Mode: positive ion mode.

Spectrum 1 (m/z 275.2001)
93.070:19[C7H9+] 95.085:21[C7H11+] 105.070:29[C8H9+] 119.085:25[C9H11+] 131.085:21[C10H11+] 133.101:30[C10H13+] 147.116:42[C11H15+] 149.096:21[C10H13O+] 189.127:20[C13H17O+ (loss of C5H10O)] 275.200:100[precursor]
Annotation: The ion is C18H27O2+. (p = 1.00). Retention time: 4.6 min.

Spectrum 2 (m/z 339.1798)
79.054:16[C6H7+] 87.080:3 105.033:3 123.044:4 149.023:74[C8H5O3+] 167.034:100[C8H7O4+] 235.096:9[C13H15O4+] 253.107:77[C13H17O5+ (loss of C5H10O)] 339.178:4[precursor]
Annotation: The ion is C18H27O6+. (p = 1.00). Retention time: 4.6 min.

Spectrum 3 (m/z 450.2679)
101.060:19[C5H9O2+] 111.044:41[C6H7O2+] 115.039:18[C5H7O3+] 129.054:35[C6H9O3+] 147.066:15[C6H11O4+] 201.112:36[C10H17O4+] 215.127:100[C11H19O4+] 301.200:41[C16H29O5+] 346.126:15 415.232:70[C21H35O8+ (loss of H2O + NH3)]
Annotation: Likely formula C21H36O9 ([M+NH4]+, ion C21H40NO9+). (p = 0.95). Retention time: 4.6 min.

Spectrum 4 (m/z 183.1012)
95.049:96[C6H7O+ (loss of C4H8O2)] 95.085:50[C7H11+ (loss of C3H4O3)] 97.065:40[C6H9O+ (loss of C4H6O2)] 99.044:100[C5H7O2+ (loss of C5H8O)] 123.044:90[C7H7O2+ (loss of C3H8O)] 123.080:81[C8H11O+ (loss of C2H4O2)] 125.059:92[C7H9O2+ (loss of C3H6O)] 137.096:80[C9H13O+ (loss of CH2O2)] 165.091:87[C10H13O2+ (loss of H2O)] 183.101:90[precursor]
Annotation: The ion is C10H15O3+. (p = 1.00). Retention time: 4.6 min.

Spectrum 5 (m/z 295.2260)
81.070:65[C6H9+] 93.070:90[C7H9+] 95.085:100[C7H11+] 107.085:94[C8H11+] 121.101:90[C9H13+] 123.080:82[C8H11O+] 125.096:87[C8H13O+] 135.117:84[C10H15+] 209.117:62[C12H17O3+ (loss of C6H14)] 277.216:79[C18H29O2+ (loss of H2O)]
Annotation: The ion is C18H31O3+. (p = 1.00). Retention time: 4.7 min.

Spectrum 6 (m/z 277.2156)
81.070:42[C6H9+] 93.070:75[C7H9+] 95.085:63[C7H11+] 107.085:97[C8H11+] 121.101:73[C9H13+] 123.080:72[C8H11O+] 135.116:96[C10H15+] 149.132:94[C11H17+] 201.163:52[C15H21+ (loss of C3H8O2)] 277.216:100[precursor]
Annotation: The ion is C18H29O2+. (p = 1.00). Retention time: 4.7 min.

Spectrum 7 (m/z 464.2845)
83.049:7[C5H7O+] 101.060:26[C5H9O2+] 111.044:59[C6H7O2+] 129.054:42[C6H9O3+] 147.065:9[C6H11O4+] 179.107:3 197.117:7[C11H17O3+] 215.128:100[C11H19O4+] 301.200:18[C16H29O5+] 429.247:37[C22H37O8+ (loss of H2O + NH3)]
Annotation: Likely formula C22H38O9 ([M+NH4]+, ion C22H42NO9+). Likely class: Carboxylic acids and derivatives. (p = 0.99). Retention time: 4.7 min.

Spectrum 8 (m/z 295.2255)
81.070:48[C6H9+] 93.070:44[C7H9+] 95.085:72[C7H11+] 107.085:52[C8H11+] 121.101:44[C9H13+] 125.096:100[C8H13O+] 133.101:38[C10H13+] 137.096:57[C9H13O+] 277.215:61[C18H29O2+ (loss of H2O)] 295.226:67[precursor]
Annotation: The ion is C18H31O3+. (p = 1.00). Retention time: 4.8 min.

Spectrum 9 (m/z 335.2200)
85.065:47[C5H9O+] 93.070:56[C7H9+] 95.085:40[C7H11+] 107.085:49[C8H11+] 123.080:49[C8H11O+] 125.096:72[C8H13O+] 133.101:35[C10H13+] 151.111:62[C10H15O+] 317.210:67[C20H29O3+ (loss of H2O)] 335.220:100[precursor]
Annotation: The ion is C20H31O4+. (p = 1.00). Retention time: 4.8 min.

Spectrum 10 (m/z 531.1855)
79.054:8[C6H7+] 87.080:3 149.023:86[C8H5O3+] 167.034:100[C8H7O4+] 193.013:12[C9H5O5+] 217.086:30[C13H13O3+] 235.096:24[C13H15O4+] 253.107:94[C13H17O5+] 321.169:87[C18H25O5+] 513.175:10[C27H29O10+ (loss of H2O)]
Annotation: Ion formula probably C27H31O11+. (p = 0.81). Retention time: 4.8 min.

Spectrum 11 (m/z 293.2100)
93.070:40[C7H9+] 95.049:34[C6H7O+] 95.085:44[C7H11+] 107.085:51[C8H11+] 125.096:45[C8H13O+] 137.096:34[C9H13O+] 147.117:31[C11H15+] 149.096:49[C10H13O+] 275.200:80[C18H27O2+ (loss of H2O)] 293.210:100[precursor]
Annotation: The ion is C18H29O3+. Likely class: Fatty Acyls. (p = 1.00). Retention time: 4.8 min.

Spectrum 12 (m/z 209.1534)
93.070:10[C7H9+] 95.085:9[C7H11+] 107.085:10[C8H11+] 123.080:14[C8H11O+ (loss of C5H10O)] 133.101:21[C10H13+ (loss of C3H8O2)] 149.059:9 149.096:9[C10H13O+ (loss of C3H8O)] 151.112:22[C10H15O+ (loss of C3H6O)] 191.143:16[C13H19O+ (loss of H2O)] 209.153:100[precursor]
Annotation: The ion is C13H21O2+. (p = 1.00). Retention time: 4.8 min.

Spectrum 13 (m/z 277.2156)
93.070:25[C7H9+] 95.085:24[C7H11+] 99.044:21[C5H7O2+] 107.085:31[C8H11+] 121.101:29[C9H13+] 123.080:27[C8H11O+] 125.096:100[C8H13O+] 135.117:28[C10H15+] 149.132:35[C11H17+] 277.216:31[precursor]
Annotation: The ion is C18H29O2+. Likely class: Prenol lipids. (p = 1.00). Retention time: 4.8 min.

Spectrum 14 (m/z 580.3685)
101.060:48[C5H9O2+] 111.044:100[C6H7O2+] 129.054:85[C6H9O3+] 147.065:33[C6H11O4+] 215.127:68[C11H19O4+] 227.127:83[C12H19O4+] 331.211:60[C17H31O6+] 441.248:25 459.258:32 545.331:100[C28H49O10+ (loss of H2O + NH3)]
Annotation: Likely formula C28H50O11 ([M+NH4]+, ion C28H54NO11+). (p = 0.99). Retention time: 4.8 min.

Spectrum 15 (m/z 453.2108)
101.060:16[C5H9O2+] 149.023:100[C8H5O3+] 165.091:21[C10H13O2+] 203.070:60[C12H11O3+] 215.127:12[C11H19O4+] 221.081:18[C12H13O4+] 235.096:87[C13H15O4+] 289.143:71[C17H21O4+] 307.153:16[C17H23O5+] 435.202:12[C23H31O8+ (loss of H2O)]
Annotation: Ion formula probably C23H33O9+. This ion alone may not settle the call. (p = 0.74). Retention time: 4.8 min.

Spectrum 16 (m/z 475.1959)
83.049:19[C5H7O+] 105.033:100[C7H5O+] 149.023:49[C8H5O3+] 191.106:48[C12H15O2+] 223.096:30[C12H15O4+] 267.086:27[C13H15O6+] 285.096:19[C13H17O7+] 353.159:39[C18H25O7+] 457.185:19[C25H29O8+ (loss of H2O)] 475.193:25[precursor]
Annotation: Ion formula probably C25H31O9+. (p = 0.78). Retention time: 4.9 min.

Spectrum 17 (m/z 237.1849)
81.070:40[C6H9+] 95.085:23[C7H11+] 107.085:41[C8H11+] 109.065:30[C7H9O+] 109.101:30[C8H13+] 127.111:75[C8H15O+] 133.101:55[C10H13+] 145.101:30 151.111:100[C10H15O+ (loss of C5H10O)] 237.185:29[precursor]
Annotation: The ion is C15H25O2+. (p = 1.00). Retention time: 4.9 min.

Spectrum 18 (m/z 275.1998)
93.070:17[C7H9+] 105.070:25[C8H9+] 107.049:17[C7H7O+] 107.085:17[C8H11+] 119.085:24[C9H11+] 133.101:24[C10H13+] 147.117:23[C11H15+] 149.096:20[C10H13O+] 257.189:15[C18H25O+ (loss of H2O)] 275.200:100[precursor]
Annotation: The ion is C18H27O2+. (p = 1.00). Retention time: 4.9 min.

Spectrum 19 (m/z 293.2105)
81.070:34[C6H9+] 93.070:35[C7H9+] 95.049:55[C6H7O+] 107.049:46[C7H7O+] 107.085:40[C8H11+] 119.085:36[C9H11+] 125.096:37[C8H13O+] 149.096:68[C10H13O+] 275.200:100[C18H27O2+ (loss of H2O)] 293.210:67[precursor]
Annotation: The ion is C18H29O3+. (p = 1.00). Retention time: 4.9 min.

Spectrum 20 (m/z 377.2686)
93.070:39[C7H9+] 99.044:42[C5H7O2+] 107.085:55[C8H11+] 109.064:38[C7H9O+] 123.080:44[C8H11O+] 125.096:100[C8H13O+] 127.111:48[C8H15O+] 149.023:68[C8H5O3+] 149.096:48[C10H13O+] 189.127:52[C13H17O+]
Annotation: The ion is C23H37O4+. This ion alone may not settle the call. (p = 0.95). Retention time: 4.9 min.

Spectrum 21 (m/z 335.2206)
93.070:30[C7H9+] 95.085:26[C7H11+] 107.086:29[C8H11+] 119.085:25[C9H11+] 123.080:26[C8H11O+] 125.096:62[C8H13O+] 151.112:28[C10H15O+] 299.199:25[C20H27O2+ (loss of 2 H2O)] 317.211:44[C20H29O3+ (loss of H2O)] 335.219:100[precursor]
Annotation: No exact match. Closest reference: FA 18:2;O3 ([M+H-2H2O]+ 293.2111), shifted by +42.0106 (+C2H2O). Ion formula C20H31O4+. The scaffold is a hypothesis. Retention time: 5.0 min.

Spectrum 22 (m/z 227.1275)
81.070:20[C6H9+] 93.070:22[C7H9+] 95.086:27[C7H11+] 107.085:32[C8H11+] 109.101:34[C8H13+] 125.096:38[C8H13O+] 135.117:37[C10H15+ (loss of C2H4O4)] 145.101:28[C11H13+ (loss of CH6O4)] 163.111:58[C11H15O+ (loss of CH2O2 + H2O)] 227.127:100[precursor]
Annotation: The ion is C12H19O4+. (p = 1.00). Retention time: 5.0 min.

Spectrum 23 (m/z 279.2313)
81.070:69[C6H9+] 93.070:56[C7H9+] 95.085:93[C7H11+] 107.085:84[C8H11+] 109.065:91[C7H9O+] 109.101:45[C8H13+] 121.101:100[C9H13+] 135.117:48[C10H15+] 147.117:42[C11H15+] 279.231:38[precursor]
Annotation: The ion is C18H31O2+. (p = 1.00). Retention time: 5.0 min.

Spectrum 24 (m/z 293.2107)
81.070:32[C6H9+] 93.070:29[C7H9+] 95.049:52[C6H7O+] 95.085:38[C7H11+] 107.085:40[C8H11+] 119.085:33[C9H11+] 149.096:29[C10H13O+] 151.111:76[C10H15O+] 275.200:43[C18H27O2+ (loss of H2O)] 293.210:100[precursor]
Annotation: The ion is C18H29O3+. (p = 1.00). Retention time: 5.0 min.

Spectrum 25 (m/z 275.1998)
91.054:17[C7H7+] 93.070:14[C7H9+] 105.070:31[C8H9+] 107.085:15[C8H11+] 119.085:27[C9H11+] 133.101:35[C10H13+] 145.101:17[C11H13+] 147.117:30[C11H15+] 257.189:17[C18H25O+ (loss of H2O)] 275.200:100[precursor]
Annotation: The ion is C18H27O2+. Likely class: Fatty Acyls. (p = 1.00). Retention time: 5.0 min.

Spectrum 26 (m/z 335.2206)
93.070:31[C7H9+] 105.070:22[C8H9+] 107.085:28[C8H11+] 121.101:21[C9H13+] 123.080:26[C8H11O+] 125.096:27[C8H13O+] 133.101:22[C10H13+] 151.112:26[C10H15O+] 317.210:33[C20H29O3+ (loss of H2O)] 335.220:100[precursor]
Annotation: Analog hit: FA 18:2;O3 | [M+H-2H2O]+ | delta +42.0106 | +C2H2O. Ion formula C20H31O4+. Treat the relationship as a lead only. Retention time: 5.1 min.

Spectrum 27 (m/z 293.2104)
81.070:25[C6H9+] 95.049:43[C6H7O+] 95.085:27[C7H11+] 107.085:28[C8H11+] 119.085:25[C9H11+] 121.101:25[C9H13+] 137.096:25[C9H13O+] 151.112:100[C10H15O+] 275.200:44[C18H27O2+ (loss of H2O)] 293.210:94[precursor]
Annotation: The ion is C18H29O3+. (p = 1.00). Retention time: 5.1 min.

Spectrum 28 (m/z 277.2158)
79.054:26[C6H7+] 81.070:36[C6H9+] 93.070:52[C7H9+] 95.085:28[C7H11+] 107.085:37[C8H11+] 119.085:19[C9H11+] 121.101:29[C9H13+] 133.101:23[C10H13+] 135.116:28[C10H15+] 277.216:100[precursor]
Annotation: The ion is C18H29O2+. (p = 1.00). Retention time: 5.1 min.

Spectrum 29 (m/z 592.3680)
97.101:62[C7H13+] 125.096:100[C8H13O+] 189.112:99[C9H17O4+] 227.127:94[C12H19O4+] 245.138:23[C12H21O5+] 369.227:49[C20H33O6+] 387.237:66[C20H35O7+] 415.232:27[C21H35O8+] 539.320:37[C29H47O9+ (loss of 2 H2O + NH3)] 557.332:27[C29H49O10+ (loss of H2O + NH3)]
Annotation: Likely formula C29H50O11 ([M+NH4]+, ion C29H54NO11+). (p = 0.99). Retention time: 5.1 min.

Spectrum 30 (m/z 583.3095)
101.060:60[C5H9O2+] 111.044:100[C6H7O2+] 129.054:56[C6H9O3+] 149.023:85[C8H5O3+] 227.127:59[C12H19O4+] 235.096:82[C13H15O4+] 253.106:31[C13H17O5+] 351.179:59[C19H27O6+] 479.227:33[C25H35O9+] 565.300:65[C30H45O10+ (loss of H2O)]
Annotation: Ion formula probably C30H47O11+. This ion alone may not settle the call. (p = 0.73). Retention time: 5.2 min.

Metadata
Species named by the depositors: Homo sapiens
Acquired on: Q Exactive
Preparation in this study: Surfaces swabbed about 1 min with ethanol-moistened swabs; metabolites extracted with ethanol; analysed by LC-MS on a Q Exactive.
Material: surface swab
Extract: ethanol
Setting: house
Dataset: Homechem LCMS data
